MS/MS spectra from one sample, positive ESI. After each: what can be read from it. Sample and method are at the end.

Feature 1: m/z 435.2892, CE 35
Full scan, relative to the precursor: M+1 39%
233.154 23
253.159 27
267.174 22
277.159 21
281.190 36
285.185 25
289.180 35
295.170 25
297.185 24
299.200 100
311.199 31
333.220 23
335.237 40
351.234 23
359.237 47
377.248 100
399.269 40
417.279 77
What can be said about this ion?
Fragments: 417.279 C29H37O2+, 377.248 C26H33O2+, 299.200 C20H27O2+. Best ion formula, uncertain: C29H39O3+. Estimated probability 0.77. Retention 103.7 min.

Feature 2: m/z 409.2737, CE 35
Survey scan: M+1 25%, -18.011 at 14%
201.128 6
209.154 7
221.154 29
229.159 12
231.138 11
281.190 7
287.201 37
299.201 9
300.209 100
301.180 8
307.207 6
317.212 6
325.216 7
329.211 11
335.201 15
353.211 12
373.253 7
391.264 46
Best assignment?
Main product ions: 391.264 C27H35O2+, 287.201 C19H27O2+, 221.154 C14H21O2+. Best ion formula, uncertain: C27H37O3+. Estimated probability 0.87. Retention 98.3 min.

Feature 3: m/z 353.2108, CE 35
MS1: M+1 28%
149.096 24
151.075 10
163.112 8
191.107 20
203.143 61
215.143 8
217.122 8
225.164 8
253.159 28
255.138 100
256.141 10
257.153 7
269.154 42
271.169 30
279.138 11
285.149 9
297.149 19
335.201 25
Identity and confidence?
Composition C23H29O3+; not identified further. Estimated probability 0.98. Retention 95.5 min.

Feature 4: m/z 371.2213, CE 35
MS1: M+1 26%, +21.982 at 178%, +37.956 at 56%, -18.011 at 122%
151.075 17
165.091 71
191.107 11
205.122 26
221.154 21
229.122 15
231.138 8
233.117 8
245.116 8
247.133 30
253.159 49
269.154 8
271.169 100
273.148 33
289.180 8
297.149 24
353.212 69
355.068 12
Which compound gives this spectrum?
Fragment formulas: 353.212 C23H29O3+, 273.148 C17H21O3+, 271.169 C18H23O2+, 253.159 C18H21O+, 247.133 C15H19O3+, 165.091 C10H13O2+. Composition C23H31O4+; not identified further. Estimated probability 0.99. Retention 95.5 min.

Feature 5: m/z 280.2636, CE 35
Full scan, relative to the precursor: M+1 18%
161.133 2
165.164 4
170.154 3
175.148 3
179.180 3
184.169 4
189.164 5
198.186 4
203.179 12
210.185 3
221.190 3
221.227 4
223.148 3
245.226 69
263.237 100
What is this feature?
Assigned ions: 263.237 C18H31O+, 245.226 C18H29+, 203.179 C15H23+. Composition C18H34NO+; not identified further. Estimated probability 1.00. Retention 101.4 min.

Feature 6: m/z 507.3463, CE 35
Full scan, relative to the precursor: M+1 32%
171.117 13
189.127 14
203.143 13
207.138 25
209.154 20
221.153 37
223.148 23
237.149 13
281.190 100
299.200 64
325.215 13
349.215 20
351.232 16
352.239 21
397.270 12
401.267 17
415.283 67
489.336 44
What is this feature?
Assigned ions: 489.336 C33H45O3+, 415.283 C26H39O4+, 299.200 C20H27O2+, 281.190 C20H25O+, 221.153 C14H21O2+, 207.138 C13H19O2+. Best ion formula, uncertain: C33H47O4+. Estimated probability 0.58. Retention 103.8 min.

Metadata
Listed for the study as a whole: Petroselinum crispum, blank sample
Acquired on: LTQ-FT (Thermo Fisher Scientific)
Sample metadata: cultivar: Paramount; treatment: cultivation shelf grown; tissue: shoot; organism: Petroselinum crispum
Study: LC-MS analysis of parsley
